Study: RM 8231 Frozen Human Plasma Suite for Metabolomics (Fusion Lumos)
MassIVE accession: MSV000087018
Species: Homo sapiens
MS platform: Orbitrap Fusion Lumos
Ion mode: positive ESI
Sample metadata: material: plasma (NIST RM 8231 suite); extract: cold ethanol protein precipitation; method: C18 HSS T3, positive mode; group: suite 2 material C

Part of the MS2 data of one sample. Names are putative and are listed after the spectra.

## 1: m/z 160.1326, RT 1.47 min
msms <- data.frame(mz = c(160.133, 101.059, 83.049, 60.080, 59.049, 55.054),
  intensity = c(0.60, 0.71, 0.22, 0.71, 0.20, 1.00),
  ion = c("precursor", "C5H9O2+ loss of C3H9N", "C5H7O+ loss of C3H11NO", "C3H10N+", "C3H7O+", "C4H7+"))
## 2: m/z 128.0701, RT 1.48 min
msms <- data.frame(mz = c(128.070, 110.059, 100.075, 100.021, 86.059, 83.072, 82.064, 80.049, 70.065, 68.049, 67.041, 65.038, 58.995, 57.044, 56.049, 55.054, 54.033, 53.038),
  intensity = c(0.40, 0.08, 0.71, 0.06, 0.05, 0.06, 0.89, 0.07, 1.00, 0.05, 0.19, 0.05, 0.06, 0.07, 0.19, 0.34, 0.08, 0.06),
  ion = c("precursor", "C6H8NO+ loss of H2O", "C5H10NO+ loss of CO", NA, "C4H8NO+ loss of C2H2O", NA, "C5H8N+ loss of CH2O2", "C5H6N+ loss of CH4O2", "C4H8N+ loss of C2H2O2", "C4H6N+ loss of C2H4O2", NA, "C5H5+ loss of CH5NO2", NA, NA, "C3H6N+ loss of C3H4O2", "C4H7+ loss of C2H3NO2", "C3H4N+ loss of C3H6O2", "C4H5+ loss of C2H5NO2"))
## 3: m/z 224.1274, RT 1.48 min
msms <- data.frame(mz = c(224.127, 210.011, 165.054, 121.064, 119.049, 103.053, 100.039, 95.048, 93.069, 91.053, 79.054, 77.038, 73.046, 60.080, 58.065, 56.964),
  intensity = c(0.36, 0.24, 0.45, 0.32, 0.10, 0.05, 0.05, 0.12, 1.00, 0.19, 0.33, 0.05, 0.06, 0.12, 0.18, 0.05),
  ion = c("precursor", NA, "C9H9O3+ loss of C3H9N", "C8H9O+", "C8H7O+", "C8H7+", "C4H6NO2+", "C6H7O+", "C7H9+", "C7H7+", "C6H7+", "C6H5+", NA, "C3H10N+", "C3H8N+", NA))
## 4: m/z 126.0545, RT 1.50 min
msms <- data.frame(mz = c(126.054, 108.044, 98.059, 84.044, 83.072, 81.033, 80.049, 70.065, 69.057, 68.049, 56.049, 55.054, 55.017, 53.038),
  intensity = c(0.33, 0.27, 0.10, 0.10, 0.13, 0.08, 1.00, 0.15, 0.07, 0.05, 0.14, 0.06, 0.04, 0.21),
  ion = c("precursor", "C6H6NO+ loss of H2O", "C5H8NO+ loss of CO", "C4H6NO+ loss of C2H2O", NA, "C5H5O+ loss of CH3NO", "C5H6N+ loss of CH2O2", "C4H8N+ loss of C2O2", NA, "C4H6N+ loss of C2H2O2", "C3H6N+ loss of C3H2O2", "C4H7+ loss of C2HNO2", "C3H3O+ loss of C3H5NO", "C4H5+ loss of C2H3NO2"))
## 5: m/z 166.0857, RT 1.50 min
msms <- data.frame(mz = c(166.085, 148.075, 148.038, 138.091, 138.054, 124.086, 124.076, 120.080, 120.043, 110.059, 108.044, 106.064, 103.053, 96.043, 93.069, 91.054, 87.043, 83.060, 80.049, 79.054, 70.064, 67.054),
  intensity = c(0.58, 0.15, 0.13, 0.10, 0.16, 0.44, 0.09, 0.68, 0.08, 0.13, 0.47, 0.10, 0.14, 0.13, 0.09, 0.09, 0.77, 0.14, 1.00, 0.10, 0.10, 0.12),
  ion = c("precursor", "C9H10NO+ loss of H2O", NA, "C8H12NO+ loss of CO", "C7H8NO2+ loss of C2H4", NA, NA, "C8H10N+ loss of CH2O2", "C7H6NO+ loss of C2H6O", "C6H8NO+ loss of C3H4O", "C6H6NO+ loss of C3H6O", "C7H8N+ loss of C2H4O2", "C8H7+ loss of CH5NO2", "C5H6NO+ loss of C4H6O", "C7H9+ loss of C2H3NO2", "C7H7+ loss of C2H5NO2", "C4H7O2+ loss of C5H5N", NA, "C5H6N+ loss of C4H6O2", "C6H7+ loss of C3H5NO2", "C4H8N+ loss of C5H4O2", "C5H7+ loss of C4H5NO2"))
## 6: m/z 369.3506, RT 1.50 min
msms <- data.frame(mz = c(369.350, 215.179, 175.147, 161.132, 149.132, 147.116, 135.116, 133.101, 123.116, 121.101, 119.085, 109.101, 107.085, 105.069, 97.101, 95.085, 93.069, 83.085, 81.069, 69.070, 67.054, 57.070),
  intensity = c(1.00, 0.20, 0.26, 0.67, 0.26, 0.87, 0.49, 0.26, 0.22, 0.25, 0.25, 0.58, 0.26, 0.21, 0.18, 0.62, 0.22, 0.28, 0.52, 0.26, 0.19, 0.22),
  ion = c("precursor", "C16H23+", "C13H19+", "C12H17+", "C11H17+", "C11H15+", "C10H15+", "C10H13+", "C9H15+", "C9H13+", "C9H11+", "C8H13+", "C8H11+", "C8H9+", "C7H13+", "C7H11+", "C7H9+", "C6H11+", "C6H9+", "C5H9+", "C5H7+", "C4H9+"))
## 7: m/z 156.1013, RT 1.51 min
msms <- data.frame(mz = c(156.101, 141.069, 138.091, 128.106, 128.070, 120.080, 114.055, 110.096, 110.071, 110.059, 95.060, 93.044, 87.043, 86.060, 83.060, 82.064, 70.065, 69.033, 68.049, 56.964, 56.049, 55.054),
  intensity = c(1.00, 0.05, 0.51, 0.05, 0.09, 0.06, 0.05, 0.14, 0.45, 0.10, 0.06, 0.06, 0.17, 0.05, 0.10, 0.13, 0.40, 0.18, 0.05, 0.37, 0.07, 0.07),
  ion = c("precursor", NA, "C8H12NO+ loss of H2O", "C7H14NO+ loss of CO", "C6H10NO2+ loss of C2H4", "C8H10N+ loss of 2 H2O", "C5H8NO2+ loss of C3H6", "C7H12N+ loss of CH2O2", NA, "C6H8NO+ loss of C2H6O", NA, NA, "C4H7O2+ loss of C4H7N", "C4H8NO+ loss of C4H6O", NA, "C5H8N+ loss of C3H6O2", "C4H8N+ loss of C4H6O2", "C4H5O+ loss of C4H9NO", "C4H6N+ loss of C4H8O2", NA, "C3H6N+", "C4H7+"))
## 8: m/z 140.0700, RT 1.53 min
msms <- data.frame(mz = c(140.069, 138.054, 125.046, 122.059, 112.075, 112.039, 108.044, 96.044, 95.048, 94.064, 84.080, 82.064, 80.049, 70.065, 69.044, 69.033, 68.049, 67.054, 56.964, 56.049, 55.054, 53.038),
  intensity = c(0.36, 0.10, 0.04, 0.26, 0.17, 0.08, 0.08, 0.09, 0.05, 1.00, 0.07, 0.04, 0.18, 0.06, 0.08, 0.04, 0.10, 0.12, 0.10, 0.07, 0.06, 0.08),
  ion = c("precursor", NA, NA, "C7H8NO+ loss of H2O", "C6H10NO+ loss of CO", "C5H6NO2+ loss of C2H4", "C6H6NO+ loss of CH4O", "C5H6NO+ loss of C2H4O", "C6H7O+ loss of CH3NO", "C6H8N+ loss of CH2O2", "C5H10N+ loss of C2O2", "C5H8N+ loss of C2H2O2", "C5H6N+ loss of C2H4O2", "C4H8N+ loss of C3H2O2", NA, "C4H5O+ loss of C3H5NO", "C4H6N+ loss of C3H4O2", "C5H7+ loss of C2H3NO2", NA, "C3H6N+ loss of C4H4O2", "C4H7+ loss of C3H3NO2", "C4H5+ loss of C3H5NO2"))
## 9: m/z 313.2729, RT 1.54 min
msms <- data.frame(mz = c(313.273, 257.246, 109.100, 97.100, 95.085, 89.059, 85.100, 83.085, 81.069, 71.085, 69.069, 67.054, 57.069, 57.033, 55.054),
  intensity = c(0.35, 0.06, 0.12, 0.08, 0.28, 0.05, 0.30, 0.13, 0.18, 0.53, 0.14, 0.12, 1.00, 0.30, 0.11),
  ion = c("precursor", "C16H33O2+ loss of C3H4O", "C8H13+", "C7H13+", "C7H11+", NA, "C6H13+", "C6H11+", "C6H9+", "C5H11+", "C5H9+", "C5H7+", "C4H9+", "C3H5O+", "C4H7+"))
## 10: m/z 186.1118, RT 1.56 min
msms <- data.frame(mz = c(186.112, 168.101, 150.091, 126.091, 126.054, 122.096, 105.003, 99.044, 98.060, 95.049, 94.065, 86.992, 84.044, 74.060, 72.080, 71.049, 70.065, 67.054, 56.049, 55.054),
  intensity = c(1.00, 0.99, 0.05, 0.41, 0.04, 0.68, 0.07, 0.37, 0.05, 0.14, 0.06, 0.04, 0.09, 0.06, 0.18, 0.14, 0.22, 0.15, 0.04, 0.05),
  ion = c("precursor", "C9H14NO2+ loss of H2O", "C9H12NO+ loss of 2 H2O", "C7H12NO+ loss of C2H4O2", "C6H8NO2+ loss of C3H8O", "C8H12N+ loss of CH2O2 + H2O", NA, "C5H7O2+ loss of C4H9NO", "C5H8NO+ loss of C4H8O2", "C6H7O+ loss of C3H9NO2", "C6H8N+ loss of C3H8O3", NA, "C4H6NO+", "C3H8NO+", "C4H10N+", "C4H7O+", "C4H8N+", "C5H7+", "C3H6N+", "C4H7+"))
## 11: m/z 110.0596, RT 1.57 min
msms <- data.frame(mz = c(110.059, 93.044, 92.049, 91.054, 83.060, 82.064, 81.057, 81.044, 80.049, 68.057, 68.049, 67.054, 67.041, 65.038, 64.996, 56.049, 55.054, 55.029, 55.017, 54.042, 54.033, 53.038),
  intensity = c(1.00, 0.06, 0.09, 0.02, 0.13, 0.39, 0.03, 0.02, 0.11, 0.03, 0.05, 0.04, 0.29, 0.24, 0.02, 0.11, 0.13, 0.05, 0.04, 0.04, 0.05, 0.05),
  ion = c("precursor", NA, "C6H6N+ loss of H2O", NA, NA, "C5H8N+ loss of CO", NA, NA, "C5H6N+ loss of CH2O", NA, "C4H6N+ loss of C2H2O", "C5H7+ loss of HNCO", NA, "C5H5+ loss of CH3NO", NA, "C3H6N+ loss of C3H2O", "C4H7+ loss of C2HNO", NA, "C3H3O+ loss of C3H5N", NA, "C3H4N+ loss of C3H4O", "C4H5+ loss of C2H3NO"))
## 12: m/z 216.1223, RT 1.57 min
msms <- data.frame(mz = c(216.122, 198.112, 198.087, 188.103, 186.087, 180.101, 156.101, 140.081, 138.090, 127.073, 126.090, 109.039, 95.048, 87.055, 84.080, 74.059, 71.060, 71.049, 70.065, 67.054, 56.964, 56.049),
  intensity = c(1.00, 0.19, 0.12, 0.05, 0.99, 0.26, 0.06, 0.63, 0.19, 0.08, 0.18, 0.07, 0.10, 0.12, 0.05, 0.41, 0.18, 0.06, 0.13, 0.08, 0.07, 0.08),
  ion = c("precursor", "C10H16NO3+ loss of H2O", "C10H14O4+•", NA, NA, "C10H14NO2+ loss of 2 H2O", "C8H14NO2+ loss of C2H4O2", NA, "C8H12NO+ loss of C2H6O3", NA, "C7H12NO+ loss of C3H6O3", NA, "C6H7O+", NA, "C5H10N+", "C3H8NO+", NA, "C4H7O+", "C4H8N+", "C5H7+", NA, "C3H6N+"))
## 13: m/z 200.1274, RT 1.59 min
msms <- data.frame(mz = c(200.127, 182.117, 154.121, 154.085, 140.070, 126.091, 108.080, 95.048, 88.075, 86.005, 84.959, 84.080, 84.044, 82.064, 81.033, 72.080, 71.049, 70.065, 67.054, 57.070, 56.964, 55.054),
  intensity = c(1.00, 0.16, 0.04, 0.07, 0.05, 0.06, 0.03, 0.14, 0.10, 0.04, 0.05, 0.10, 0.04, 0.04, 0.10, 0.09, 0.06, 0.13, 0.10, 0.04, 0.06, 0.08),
  ion = c("precursor", "C10H16NO2+ loss of H2O", "C9H16NO+ loss of CH2O2", "C8H12NO2+ loss of C2H6O", "C7H10NO2+ loss of C3H8O", "C7H12NO+ loss of C3H6O2", "C7H10N+ loss of C3H8O3", "C6H7O+", "C4H10NO+", NA, NA, "C5H10N+", "C4H6NO+", "C5H8N+", "C5H5O+", "C4H10N+", "C4H7O+", "C4H8N+", "C5H7+", "C4H9+", NA, "C4H7+"))
## 14: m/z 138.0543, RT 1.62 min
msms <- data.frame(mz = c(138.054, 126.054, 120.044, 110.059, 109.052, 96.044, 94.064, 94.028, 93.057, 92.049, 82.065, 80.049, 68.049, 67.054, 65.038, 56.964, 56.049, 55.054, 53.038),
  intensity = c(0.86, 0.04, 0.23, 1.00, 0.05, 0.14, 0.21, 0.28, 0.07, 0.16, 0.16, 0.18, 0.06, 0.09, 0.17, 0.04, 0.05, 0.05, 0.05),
  ion = c("precursor", NA, "C7H6NO+ loss of H2O", "C6H8NO+ loss of CO", NA, "C5H6NO+ loss of C2H2O", "C6H8N+ loss of CO2", "C5H4NO+ loss of C2H4O", NA, "C6H6N+ loss of CH2O2", "C5H8N+ loss of C2O2", "C5H6N+ loss of C2H2O2", "C4H6N+ loss of C3H2O2", "C5H7+ loss of C2HNO2", "C5H5+ loss of C2H3NO2", NA, "C3H6N+ loss of C4H2O2", "C4H7+ loss of C3HNO2", "C4H5+ loss of C3H3NO2"))
## 15: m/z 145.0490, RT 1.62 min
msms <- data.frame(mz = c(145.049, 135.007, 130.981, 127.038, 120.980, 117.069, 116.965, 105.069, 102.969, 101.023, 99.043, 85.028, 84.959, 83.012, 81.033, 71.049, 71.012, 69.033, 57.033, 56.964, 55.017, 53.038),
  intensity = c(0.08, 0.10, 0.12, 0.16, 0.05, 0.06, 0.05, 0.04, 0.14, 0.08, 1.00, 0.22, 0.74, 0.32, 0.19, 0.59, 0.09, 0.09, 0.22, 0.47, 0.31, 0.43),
  ion = c("precursor", NA, NA, "C6H7O3+ loss of H2O", NA, NA, NA, NA, NA, "C4H5O3+ loss of C2H4O", "C5H7O2+ loss of CH2O2", "C4H5O2+ loss of C2H4O2", NA, "C4H3O2+ loss of C2H6O2", "C5H5O+ loss of CH2O2 + H2O", "C4H7O+ loss of C2H2O3", "C3H3O2+ loss of C3H6O2", "C4H5O+ loss of C2H4O3", "C3H5O+ loss of C3H4O3", NA, "C3H3O+ loss of C3H6O3", "C4H5+ loss of C2H4O4"))
## 16: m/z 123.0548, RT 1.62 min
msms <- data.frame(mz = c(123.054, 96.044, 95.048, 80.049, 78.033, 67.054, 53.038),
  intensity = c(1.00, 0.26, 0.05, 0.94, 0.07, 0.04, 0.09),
  ion = c("precursor", "C5H6NO+ loss of HCN", NA, "C5H6N+ loss of HNCO", "C5H4N+ loss of CH3NO", NA, "C4H5+ loss of C2H2N2O"))
## 17: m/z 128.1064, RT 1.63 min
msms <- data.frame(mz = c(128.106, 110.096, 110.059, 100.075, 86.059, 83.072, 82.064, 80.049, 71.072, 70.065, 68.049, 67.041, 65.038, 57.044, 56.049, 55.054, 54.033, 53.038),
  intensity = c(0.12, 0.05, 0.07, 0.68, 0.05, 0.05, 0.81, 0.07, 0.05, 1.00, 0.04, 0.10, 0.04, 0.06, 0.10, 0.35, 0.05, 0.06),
  ion = c("precursor", "C7H12N+ loss of H2O", NA, "C5H10NO+ loss of C2H4", "C4H8NO+ loss of C3H6", NA, "C5H8N+ loss of C2H6O", "C5H6N+ loss of C2H8O", NA, "C4H8N+ loss of C3H6O", "C4H6N+ loss of C3H8O", NA, "C5H5+ loss of C2H9NO", NA, "C3H6N+ loss of C4H8O", "C4H7+ loss of C3H7NO", "C3H4N+ loss of C4H10O", "C4H5+ loss of C3H9NO"))
## 18: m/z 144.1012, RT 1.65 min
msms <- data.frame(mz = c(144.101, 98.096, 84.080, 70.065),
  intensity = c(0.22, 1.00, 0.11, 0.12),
  ion = c("precursor", "C6H12N+ loss of CH2O2", "C5H10N+ loss of C2H4O2", "C4H8N+ loss of C3H6O2"))
## 19: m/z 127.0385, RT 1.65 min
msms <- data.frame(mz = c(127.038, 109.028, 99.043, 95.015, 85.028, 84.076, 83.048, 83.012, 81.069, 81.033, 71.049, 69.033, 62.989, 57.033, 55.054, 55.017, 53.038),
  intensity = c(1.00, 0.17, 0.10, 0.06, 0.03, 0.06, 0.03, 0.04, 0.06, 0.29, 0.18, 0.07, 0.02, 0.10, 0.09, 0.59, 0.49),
  ion = c("precursor", "C6H5O2+ loss of H2O", "C5H7O2+ loss of CO", NA, "C4H5O2+ loss of C2H2O", NA, "C5H7O+ loss of CO2", "C4H3O2+ loss of C2H4O", NA, "C5H5O+ loss of CH2O2", "C4H7O+ loss of C2O2", "C4H5O+ loss of C2H2O2", NA, "C3H5O+ loss of C3H2O2", "C4H7+ loss of C2O3", "C3H3O+ loss of C3H4O2", "C4H5+ loss of C2H2O3"))
## 20: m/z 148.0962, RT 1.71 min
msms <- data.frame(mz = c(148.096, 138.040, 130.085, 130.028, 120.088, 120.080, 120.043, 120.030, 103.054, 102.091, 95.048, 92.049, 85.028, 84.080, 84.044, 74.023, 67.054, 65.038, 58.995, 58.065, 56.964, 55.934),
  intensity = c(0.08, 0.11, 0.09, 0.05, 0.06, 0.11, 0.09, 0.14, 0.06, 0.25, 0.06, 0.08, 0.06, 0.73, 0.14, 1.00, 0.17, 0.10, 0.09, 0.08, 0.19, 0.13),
  ion = c("precursor", NA, "C6H12NO2+ loss of H2O", NA, NA, NA, NA, NA, NA, "C5H12NO+ loss of CH2O2", "C6H7O+ loss of 2 H2O + NH3", NA, "C4H5O2+ loss of C2H9NO", "C5H10N+ loss of CH2O2 + H2O", "C4H6NO+ loss of C2H8O2", "C2H4NO2+ loss of C4H10O", "C5H7+ loss of CH7NO3", "C5H5+ loss of CH9NO3", NA, "C3H8N+ loss of C3H6O3", NA, NA))
## 21: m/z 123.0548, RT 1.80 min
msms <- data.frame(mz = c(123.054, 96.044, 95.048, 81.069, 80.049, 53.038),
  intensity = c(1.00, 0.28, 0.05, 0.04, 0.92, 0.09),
  ion = c("precursor", "C5H6NO+ loss of HCN", NA, NA, "C5H6N+ loss of HNCO", "C4H5+ loss of C2H2N2O"))
## 22: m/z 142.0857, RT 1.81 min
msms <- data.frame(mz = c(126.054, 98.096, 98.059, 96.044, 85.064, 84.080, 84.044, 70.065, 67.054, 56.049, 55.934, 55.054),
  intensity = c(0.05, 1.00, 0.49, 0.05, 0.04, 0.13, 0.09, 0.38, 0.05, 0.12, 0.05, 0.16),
  ion = c("C6H8NO2+ loss of CH4", "C6H12N+ loss of CO2", "C5H8NO+ loss of C2H4O", "C5H6NO+ loss of C2H6O", "C5H9O+ loss of C2H3NO", "C5H10N+ loss of C2H2O2", "C4H6NO+ loss of C3H6O", "C4H8N+ loss of C3H4O2", "C5H7+ loss of C2H5NO2", "C3H6N+ loss of C4H6O2", NA, "C4H7+ loss of C3H5NO2"))
## 23: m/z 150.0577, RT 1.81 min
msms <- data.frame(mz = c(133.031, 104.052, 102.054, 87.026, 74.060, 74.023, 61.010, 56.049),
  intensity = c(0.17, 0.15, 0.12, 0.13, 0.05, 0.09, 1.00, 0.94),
  ion = c("C5H9O2S+ loss of NH3", "C4H10NS+ loss of CH2O2", "C4H8NO2+ loss of CH4S", "C4H7S+ loss of CH5NO2", "C3H8NO+ loss of C2H4OS", "C2H4NO2+ loss of C3H8S", "C2H5S+ loss of C3H7NO2", "C3H6N+ loss of C2H6O2S"))
## 24: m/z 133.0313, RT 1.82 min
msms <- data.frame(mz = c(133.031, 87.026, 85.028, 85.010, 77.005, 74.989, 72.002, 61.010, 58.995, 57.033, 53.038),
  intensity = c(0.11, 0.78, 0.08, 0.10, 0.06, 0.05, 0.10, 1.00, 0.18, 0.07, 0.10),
  ion = c("precursor", "C4H7S+ loss of CH2O2", "C4H5O2+ loss of CH4S", "C4H5S+ loss of CH4O2", "C2H5OS+ loss of C3H4O", "C2H3OS+ loss of C3H6O", NA, "C2H5S+ loss of C3H4O2", "C2H3S+ loss of C3H6O2", "C3H5O+ loss of C2H4OS", "C4H5+ loss of CH4O2S"))
## 25: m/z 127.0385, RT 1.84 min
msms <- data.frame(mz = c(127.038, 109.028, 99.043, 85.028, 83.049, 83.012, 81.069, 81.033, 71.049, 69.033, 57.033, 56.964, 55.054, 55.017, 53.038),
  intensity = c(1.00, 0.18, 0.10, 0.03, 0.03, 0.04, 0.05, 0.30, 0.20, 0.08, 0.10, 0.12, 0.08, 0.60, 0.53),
  ion = c("precursor", "C6H5O2+ loss of H2O", "C5H7O2+ loss of CO", "C4H5O2+ loss of C2H2O", "C5H7O+ loss of CO2", "C4H3O2+ loss of C2H4O", NA, "C5H5O+ loss of CH2O2", "C4H7O+ loss of C2O2", "C4H5O+ loss of C2H2O2", "C3H5O+ loss of C3H2O2", NA, "C4H7+ loss of C2O3", "C3H3O+ loss of C3H4O2", "C4H5+ loss of C2H2O3"))

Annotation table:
1 (160.1326): Composition C8H18NO2+; not identified further.
2 (128.0701): Composition C6H10NO2+; not identified further.
3 (224.1274): Composition C12H18NO3+; not identified further.
Candidates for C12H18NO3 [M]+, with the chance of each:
tyrosine betaine, C[N+](C)(C)C(Cc1ccc(O)cc1)C(=O)O (10%)
C[N+](C)(C)CC(OC(=O)O)c1ccccc1 (in silico) (5%)
something else (85%)
4 (126.0545): C6H8NO2+; most likely C6H7NO2 as [M+H]+. No structure assigned.
Candidates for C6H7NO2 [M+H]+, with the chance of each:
4-Aminocatechol, Nc1ccc(O)c(O)c1 (12%)
4-iminocyclohexa-1,5-diene-1,3-diol, N=C1C=CC(O)=CC1O (4%)
3-aminobenzene-1,2-diol, Nc1cccc(O)c1O (3%)
something else (81%)
5 (166.0857): Composition C9H12NO2+; not identified further.
6 (369.3506): Composition C27H45+; not identified further. Likely class: Steroids and steroid derivatives.
7 (156.1013): Composition C8H14NO2+; not identified further.
8 (140.0700): Composition C7H10NO2+; not identified further.
9 (313.2729): [M+H-H2O]+ of MG 16:0, C19H38O4.
10 (186.1118): Composition C9H16NO3+; not identified further.
11 (110.0596): Composition C6H8NO+; not identified further. Possibly formed in the source.
12 (216.1223): Composition C10H18NO4+; not identified further.
13 (200.1274): Composition C10H18NO3+; not identified further.
14 (138.0543): Composition C7H8NO2+; not identified further.
15 (145.0490): Composition C6H9O4+; not identified further. Possibly formed in the source.
16 (123.0548): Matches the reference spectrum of Nicotinamide. Formula C6H6N2O, ion [M+H]+, structure NC(=O)c1cccnc1. (Organoheterocyclic compounds / Pyridines and derivatives)
17 (128.1064): Composition C7H14NO+; not identified further.
18 (144.1012): Composition C7H14NO2+; not identified further.
19 (127.0385): Composition C6H7O3+; not identified further.
20 (148.0962): Composition C6H14NO3+; not identified further. Likely class: Carboxylic acids and derivatives.
21 (123.0548): Neutral formula C6H6N2O ([M+H]+); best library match Nicotinamide, SMILES NC(=O)c1cccnc1. Belongs to Pyridines and derivatives.
22 (142.0857): Composition C7H12NO2+; not identified further. Possibly formed in the source.
23 (150.0577): [M+H]+, C5H11NO2S, CSCCC(N)C(=O)O, Methionine [level 2]. Class: Carboxylic acids and derivatives.
24 (133.0313): Composition C5H9O2S+; not identified further. Likely class: Lactones.
25 (127.0385): Composition C6H7O3+; not identified further.
